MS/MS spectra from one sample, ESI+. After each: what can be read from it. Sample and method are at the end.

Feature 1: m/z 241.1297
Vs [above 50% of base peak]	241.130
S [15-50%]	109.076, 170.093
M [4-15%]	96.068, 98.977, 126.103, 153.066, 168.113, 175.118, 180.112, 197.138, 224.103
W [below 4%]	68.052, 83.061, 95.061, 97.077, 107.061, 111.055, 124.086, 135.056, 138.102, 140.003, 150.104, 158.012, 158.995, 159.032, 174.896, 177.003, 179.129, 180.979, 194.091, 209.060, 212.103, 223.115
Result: [M+H]+, C10H16N4O3, c1ncc(CC(N=C(O)CCN)C(=O)O)n1C, Anserine [level 2] A positional isomer or stereoisomer could give the same spectrum. Class: Organic acids and derivatives > Peptidomimetics. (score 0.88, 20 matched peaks). RT 0.5 min.
Peak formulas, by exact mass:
- 83.061 C4H7N2+ (piece *c1cncn1C)
- 95.061 C5H7N2+ (piece *Cc1cncn1C)
- 97.077 C5H9N2+ (piece *Cc1cncn1C)
- 109.076 C6H9N2+
- 111.055 C5H7N2O+
- 126.103 C6H12N3+
- 135.056 C7H7N2O+
- 138.102 C7H12N3+
- 150.104 C8H12N3+
- 153.066 C7H9N2O2+ (piece *C(Cc1cncn1C)C(=O)O)
- 168.113 C8H14N3O+
- 170.093 C7H12N3O2+
- 179.129 C9H15N4+
- 194.091 C9H12N3O2+
- 212.103 C9H14N3O3+
- 224.103 C10H14N3O3+
- 241.130 C10H17N4O3+ (precursor)

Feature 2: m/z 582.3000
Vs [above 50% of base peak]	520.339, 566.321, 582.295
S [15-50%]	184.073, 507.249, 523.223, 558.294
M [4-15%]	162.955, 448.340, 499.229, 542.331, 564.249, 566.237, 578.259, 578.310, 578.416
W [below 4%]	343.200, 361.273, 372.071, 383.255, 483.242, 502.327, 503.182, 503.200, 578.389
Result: No confident match or formula. RT 1.3 min.

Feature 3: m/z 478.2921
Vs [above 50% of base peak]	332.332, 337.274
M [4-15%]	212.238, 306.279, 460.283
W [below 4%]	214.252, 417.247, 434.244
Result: lysophosphatidylethanolamine; LPE 18:2; C23H44NO7P; [M+H]+. RT 1.4 min.
Peak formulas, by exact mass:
- 212.238 C14H30N+
- 306.279 C20H36NO+
- 337.274 C21H37O3+
- 460.283 C23H43NO6P+

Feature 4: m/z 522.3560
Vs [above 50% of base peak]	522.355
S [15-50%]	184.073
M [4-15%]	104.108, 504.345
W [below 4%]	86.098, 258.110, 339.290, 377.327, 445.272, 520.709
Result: [M+H]+ of LPC 18:1, C26H52NO7P (rule-based lipid annotation). Double-bond position and branching are not determined. RT 1.7 min.
Peak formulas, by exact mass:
- 104.108 C5H14NO+
- 184.073 C5H15NO4P+
- 339.290 C21H39O3+
- 504.345 C26H51NO6P+
- 522.355 C26H53NO7P+ (precursor)

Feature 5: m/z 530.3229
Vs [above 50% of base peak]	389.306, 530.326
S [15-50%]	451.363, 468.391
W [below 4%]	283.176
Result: Fragments are those of a lysophosphatidylethanolamine. Mass fits LPE 22:4, C27H48NO7P, as [M+H]+. RT 1.8 min.
Peak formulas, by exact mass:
- 389.306 C25H41O3+
- 451.363 C27H49NO4+•
- 530.326 C27H49NO7P+ (precursor)

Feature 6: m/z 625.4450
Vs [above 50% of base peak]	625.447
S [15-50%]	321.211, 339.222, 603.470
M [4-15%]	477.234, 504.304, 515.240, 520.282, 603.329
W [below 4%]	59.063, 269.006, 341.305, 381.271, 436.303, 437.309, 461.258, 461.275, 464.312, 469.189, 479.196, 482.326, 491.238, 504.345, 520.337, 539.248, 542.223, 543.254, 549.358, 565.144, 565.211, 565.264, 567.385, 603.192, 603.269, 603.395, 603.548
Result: No confident match or formula. RT 2.5 min.

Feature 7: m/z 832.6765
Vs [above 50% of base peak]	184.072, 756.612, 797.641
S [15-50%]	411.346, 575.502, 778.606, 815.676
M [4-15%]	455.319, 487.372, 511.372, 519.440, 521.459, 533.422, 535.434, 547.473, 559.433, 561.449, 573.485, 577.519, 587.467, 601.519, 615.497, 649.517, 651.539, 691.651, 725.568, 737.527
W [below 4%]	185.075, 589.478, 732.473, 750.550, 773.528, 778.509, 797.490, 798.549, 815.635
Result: Level 4: C47H95NO8P+. RT 8.8 min.
Peak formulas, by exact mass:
- 184.072 C5H15NO4P+
- 411.346 C25H47O4+
- 521.459 C33H61O4+
- 577.519 C37H69O4+
- 649.517 C36H74O7P+
- 797.641 C47H90O7P+

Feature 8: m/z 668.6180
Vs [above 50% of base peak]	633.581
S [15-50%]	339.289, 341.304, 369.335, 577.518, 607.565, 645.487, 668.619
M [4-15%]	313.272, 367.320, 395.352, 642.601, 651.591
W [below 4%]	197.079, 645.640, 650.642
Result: Lipid: DG 38:1 (C41H78O5, [M+NH4]+). RT 8.8 min.
Peak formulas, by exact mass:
- 313.272 C19H37O3+
- 339.289 C21H39O3+
- 341.304 C21H41O3+
- 367.320 C23H43O3+
- 369.335 C23H45O3+
- 395.352 C25H47O3+
- 607.565 C39H75O4+
- 633.581 C41H77O4+
- 642.601 C39H80NO5+
- 651.591 C41H79O5+
- 668.619 C41H82NO5+ (precursor)

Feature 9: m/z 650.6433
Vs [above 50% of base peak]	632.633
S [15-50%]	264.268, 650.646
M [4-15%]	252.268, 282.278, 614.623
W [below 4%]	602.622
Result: Cer 18:1;O2/24:0, C42H83NO3, [M+H]+; ceramide by its class-specific fragments. Double-bond positions are not determined. RT 8.9 min.
Peak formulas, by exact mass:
- 252.268 C17H34N+
- 264.268 C18H34N+
- 282.278 C18H36NO+
- 614.623 C42H80NO+
- 632.633 C42H82NO2+
- 650.646 C42H84NO3+ (precursor)

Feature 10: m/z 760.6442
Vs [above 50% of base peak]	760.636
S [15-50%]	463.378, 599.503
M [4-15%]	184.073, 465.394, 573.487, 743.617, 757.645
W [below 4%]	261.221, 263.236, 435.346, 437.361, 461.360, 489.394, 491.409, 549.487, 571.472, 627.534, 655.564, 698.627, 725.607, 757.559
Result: Lipid: TG 44:4 (C47H82O6, [M+NH4]+). Only the total of carbons and double bonds is known. RT 9.0 min.
Peak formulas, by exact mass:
- 263.236 C18H31O+
- 435.346 C27H47O4+
- 461.360 C29H49O4+
- 463.378 C29H51O4+
- 465.394 C29H53O4+
- 489.394 C31H53O4+
- 491.409 C31H55O4+
- 549.487 C35H65O4+
- 571.472 C37H63O4+
- 573.487 C37H65O4+
- 599.503 C39H67O4+
- 627.534 C41H71O4+
- 743.617 C47H83O6+

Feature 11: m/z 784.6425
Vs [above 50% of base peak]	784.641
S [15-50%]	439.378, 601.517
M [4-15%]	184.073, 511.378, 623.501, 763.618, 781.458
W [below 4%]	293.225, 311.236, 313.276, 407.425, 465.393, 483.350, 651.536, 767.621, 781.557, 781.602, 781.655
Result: Lipid: TG 46:6 (C49H82O6, [M+NH4]+). RT 9.1 min.
Peak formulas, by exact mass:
- 293.225 C22H29+
- 311.236 C22H31O+
- 439.378 C27H51O4+
- 483.350 C31H47O4+
- 511.378 C33H51O4+
- 601.517 C39H69O4+
- 623.501 C41H67O4+
- 651.536 C43H71O4+
- 767.621 C49H83O6+
- 784.641 C49H86NO6+ (precursor)

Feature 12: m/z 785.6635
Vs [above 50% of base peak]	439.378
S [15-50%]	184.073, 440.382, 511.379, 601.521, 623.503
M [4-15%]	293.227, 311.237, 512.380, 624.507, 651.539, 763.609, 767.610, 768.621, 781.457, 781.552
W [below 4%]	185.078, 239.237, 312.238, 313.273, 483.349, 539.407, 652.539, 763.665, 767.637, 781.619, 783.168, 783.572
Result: Unassigned. RT 9.1 min.

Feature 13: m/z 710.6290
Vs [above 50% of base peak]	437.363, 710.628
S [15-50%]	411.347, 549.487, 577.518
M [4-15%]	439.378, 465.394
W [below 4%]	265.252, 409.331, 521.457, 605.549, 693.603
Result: [M+NH4]+ of TG 40:1, C43H80O6 (rule-based lipid annotation). RT 9.1 min.
Peak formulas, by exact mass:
- 409.331 C25H45O4+
- 411.347 C25H47O4+
- 437.363 C27H49O4+
- 439.378 C27H51O4+
- 465.394 C29H53O4+
- 521.457 C33H61O4+
- 549.487 C35H65O4+
- 577.518 C37H69O4+
- 605.549 C39H73O4+
- 710.628 C43H84NO6+ (precursor)

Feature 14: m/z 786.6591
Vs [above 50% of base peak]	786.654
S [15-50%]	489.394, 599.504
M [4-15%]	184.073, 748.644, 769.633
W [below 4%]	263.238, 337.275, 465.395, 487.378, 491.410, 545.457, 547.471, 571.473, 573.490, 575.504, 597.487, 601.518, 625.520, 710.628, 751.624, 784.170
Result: [M+NH4]+ of TG 46:5, C49H84O6 (rule-based lipid annotation). RT 9.1 min.
Peak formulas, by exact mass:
- 487.378 C31H51O4+
- 489.394 C31H53O4+
- 491.410 C31H55O4+
- 597.487 C39H65O4+
- 599.504 C39H67O4+
- 748.644 C46H86NO6+
- 769.633 C49H85O6+
- 786.654 C49H88NO6+ (precursor)

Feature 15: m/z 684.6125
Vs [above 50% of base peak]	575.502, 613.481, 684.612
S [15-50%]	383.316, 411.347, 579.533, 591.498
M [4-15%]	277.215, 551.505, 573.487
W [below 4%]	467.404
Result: Lipid: TG 38:0 (C41H78O6, [M+NH4]+). RT 9.2 min.
Peak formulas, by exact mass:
- 277.215 C18H29O2+
- 383.316 C23H43O4+
- 411.347 C25H47O4+
- 551.505 C35H67O4+
- 579.533 C37H71O4+
- 684.612 C41H82NO6+ (precursor)

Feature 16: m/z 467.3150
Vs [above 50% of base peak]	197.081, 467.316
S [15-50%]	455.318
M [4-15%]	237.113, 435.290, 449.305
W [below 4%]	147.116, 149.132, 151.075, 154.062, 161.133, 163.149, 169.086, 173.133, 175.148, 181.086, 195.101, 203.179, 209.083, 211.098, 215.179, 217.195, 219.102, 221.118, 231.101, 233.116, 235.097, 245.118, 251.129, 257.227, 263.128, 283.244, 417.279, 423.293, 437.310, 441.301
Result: The ion is best explained as C30H43O4+. RT 9.4 min.
Peak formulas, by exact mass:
- 147.116 C11H15+
- 161.133 C12H17+
- 169.086 C9H13O3+
- 181.086 C10H13O3+
- 197.081 C10H13O4+
- 215.179 C16H23+
- 217.195 C16H25+
- 219.102 C13H15O3+
- 231.101 C14H15O3+
- 237.113 C13H17O4+
- 251.129 C14H19O4+
- 257.227 C19H29+
- 263.128 C15H19O4+
- 435.290 C29H39O3+
- 441.301 C28H41O4+
- 449.305 C30H41O3+
- 467.316 C30H43O4+ (precursor)

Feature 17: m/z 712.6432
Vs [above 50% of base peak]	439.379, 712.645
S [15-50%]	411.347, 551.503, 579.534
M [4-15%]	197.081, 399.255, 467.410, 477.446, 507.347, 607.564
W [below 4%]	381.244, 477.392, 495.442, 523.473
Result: [M+NH4]+ of TG 40:0, C43H82O6 (rule-based lipid annotation). Sum composition; the individual chains are not resolved. RT 9.5 min.
Peak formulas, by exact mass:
- 197.081 C10H13O4+
- 411.347 C25H47O4+
- 439.379 C27H51O4+
- 467.410 C29H55O4+
- 551.503 C35H67O4+
- 579.534 C37H71O4+
- 607.564 C39H75O4+
- 712.645 C43H86NO6+ (precursor)

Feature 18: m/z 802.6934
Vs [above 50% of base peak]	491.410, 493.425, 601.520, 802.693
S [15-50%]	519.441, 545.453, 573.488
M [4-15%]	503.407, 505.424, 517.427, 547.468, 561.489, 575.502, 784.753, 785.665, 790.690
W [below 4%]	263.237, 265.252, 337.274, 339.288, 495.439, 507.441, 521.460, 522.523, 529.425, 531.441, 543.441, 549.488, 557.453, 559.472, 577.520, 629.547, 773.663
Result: triacylglycerol; TG 47:4; C50H88O6; [M+NH4]+. Sum composition; the individual chains are not resolved. RT 9.6 min.
Peak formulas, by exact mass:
- 263.237 C18H31O+
- 491.410 C31H55O4+
- 493.425 C31H57O4+
- 503.407 C32H55O4+
- 505.424 C32H57O4+
- 517.427 C33H57O4+
- 519.441 C33H59O4+
- 531.441 C34H59O4+
- 543.441 C35H59O4+
- 561.489 C36H65O4+
- 573.488 C37H65O4+
- 575.502 C37H67O4+
- 601.520 C39H69O4+
- 773.663 C49H89O6+
- 785.665 C50H89O6+
- 802.693 C50H92NO6+ (precursor)

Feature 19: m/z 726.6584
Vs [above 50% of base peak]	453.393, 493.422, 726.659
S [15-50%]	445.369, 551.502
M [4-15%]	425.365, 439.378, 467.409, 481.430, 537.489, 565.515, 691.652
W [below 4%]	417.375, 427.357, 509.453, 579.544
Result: Level 3: TG 41:0 | C44H84O6 | [M+NH4]+. Only the total of carbons and double bonds is known. RT 9.6 min.
Peak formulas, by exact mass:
- 439.378 C27H51O4+
- 453.393 C28H53O4+
- 467.409 C29H55O4+
- 537.489 C34H65O4+
- 551.502 C35H67O4+
- 726.659 C44H88NO6+ (precursor)

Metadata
Source: Rattus norvegicus
Preparation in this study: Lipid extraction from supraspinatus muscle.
Time: 30 days after surgery
Setting: left shoulder
Material: supraspinatus muscle
Health: rotator cuff tear
Project: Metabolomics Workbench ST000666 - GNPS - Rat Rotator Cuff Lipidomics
Tags: Metabolomics Workbench, ST000666, MS analysis
